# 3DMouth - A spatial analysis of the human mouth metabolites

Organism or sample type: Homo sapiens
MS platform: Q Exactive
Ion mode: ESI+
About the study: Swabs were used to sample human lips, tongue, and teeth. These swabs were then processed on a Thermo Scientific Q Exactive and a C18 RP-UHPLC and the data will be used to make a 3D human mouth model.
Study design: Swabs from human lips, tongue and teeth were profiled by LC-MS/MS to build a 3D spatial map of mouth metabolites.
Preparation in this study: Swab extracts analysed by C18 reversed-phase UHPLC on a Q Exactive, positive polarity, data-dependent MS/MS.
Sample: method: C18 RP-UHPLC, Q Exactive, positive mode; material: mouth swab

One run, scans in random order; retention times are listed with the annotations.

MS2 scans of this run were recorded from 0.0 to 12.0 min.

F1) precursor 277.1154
- 82.8801   2
- 84.9610   3
- 87.0454   3 = C4H7O2+
- 88.0763   54 = C4H10NO+
- 111.0455   4 = C6H7O2+
- 114.0562   2 = C5H8NO2+
- 128.0725   13 = C6H10NO2+
- 135.1442   2
- 149.0239   15 = C8H5O3+
- 155.0715   5
- 169.1631   2
- 173.0701   2
- 173.0832   13
- 177.0637   2
- 192.0793   8
- 213.9243   3
- 217.1084   3
- 219.0600   3
- 250.0520   4
- 253.8837   8
- 254.9138   4
- 261.1357   3
- 272.9244   3
- 277.1155   100 = precursor
Assignment: C12H18N2NaO4+; most likely C12H18N2O4 as [M+Na]+. No structure assigned. Another ion of the same compound would help confirm this. Retention 1.15 min.

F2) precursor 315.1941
- 83.0497   6 = C5H7O+
- 100.0522   3
- 111.0442   5 = C6H7O2+
- 127.0754   3
- 129.0547   3
- 131.0854   2
- 145.0647   4
- 147.0802   4
- 155.0701   32
- 156.0735   3
- 171.0803   4 = C12H11O+
- 173.0806   4
- 187.1116   100 = C13H15O+
- 188.1149   18
- 199.1117   8 = C14H15O+
- 208.1015   15
- 209.1325   2
- 213.1269   6 = C15H17O+
- 217.1068   2
- 227.1427   6 = C16H19O+ (loss of C4H8O2)
- 269.1896   8 = C19H25O+ (loss of CH2O2)
- 270.1930   3
- 315.1950   55 = precursor
Assignment: C20H27O3+; most likely C20H26O3 as [M+H]+. No structure assigned. Retention 5.94 min.
Chance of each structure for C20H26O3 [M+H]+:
- 0.07 CC(C)c1ccc2c(c1)C(=O)CC1C(C)(C(=O)O)CCCC21C
- 0.03 CC(C)c1ccc2c(c1)C(=O)CC1C(C)(OC=O)CCCC21C
- 0.90 other

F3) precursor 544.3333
- 83.0504   9 = C5H7O+
- 87.0453   10 = C4H7O2+
- 89.0602   49 = C4H9O2+
- 99.0450   3
- 101.0601   100 = C5H9O2+
- 103.0758   59 = C5H11O2+
- 111.0454   14 = C6H7O2+
- 117.0554   3
- 123.0928   3
- 129.0560   4 = C6H9O3+
- 133.0860   38
- 134.0900   3
- 137.0606   3
- 145.0877   9 = C7H13O3+
- 147.1017   31 = C7H15O3+
- 155.0703   55
- 156.0753   9
- 173.0808   85
- 174.0867   10
- 177.1142   11 = C8H17O4+
- 182.1901   27 = C12H24N+
- 199.8383   2
- 217.1069   23 = C10H17O5+
- 218.1128   3
- 261.1334   30 = C12H21O6+
- 305.1645   10
- 331.8794   2
- 349.1896   3
- 356.2753   2
- 371.2327   5
- 481.2724   13
Assignment: The ion is C24H50NO12+. Retention 2.95 min.

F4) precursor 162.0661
- 80.9456   6
- 92.0499   5 = C6H6N+ (loss of C2H2N2O)
- 98.9560   3
- 115.9701   3
- 116.9664   30
- 117.0449   3
- 119.0605   100 = C7H7N2+ (loss of HNCO)
- 120.0640   8
- 134.9738   2
- 138.9858   4
- 139.9821   59
- 140.9821   3
- 145.0396   9 = C8H5N2O+ (loss of NH3)
- 162.0661   42 = precursor
Assignment: C8H8N3O+; most likely C8H7N3O as [M+H]+. No structure assigned. Retention 1.90 min.

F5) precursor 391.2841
- 81.0704   5 = C6H9+
- 95.0860   4
- 103.0756   2
- 105.0702   4 = C8H9+
- 107.0857   2
- 109.1014   14 = C8H13+
- 111.1170   6 = C8H15+
- 119.0856   3
- 121.1013   3
- 123.1169   16 = C9H15+
- 133.1011   17
- 135.1167   7 = C10H15+
- 145.1010   2
- 147.1166   17 = C11H15+
- 148.1201   2
- 149.0232   72 = C8H5O3+
- 149.1323   8 = C11H17+
- 150.0265   7
- 155.0700   3
- 159.1167   2
- 161.1323   7 = C12H17+
- 167.0336   7 = C8H7O4+
- 173.1323   4
- 175.1479   16 = C13H19+
- 176.1521   2
- 187.1480   7 = C14H19+
- 201.1635   7 = C15H21+
- 257.2260   100 = C19H29+
- 258.2293   26
- 285.2207   2
Assignment: C24H39O4+; most likely C24H38O4 as [M+H]+. No structure assigned. Retention 7.49 min.
Chance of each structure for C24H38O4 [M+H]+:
- 0.10 CC(C)C1=CC2=CCC3C(C)(C(=O)OCCOCCO)CCCC3(C)C2CC1
- 0.90 other
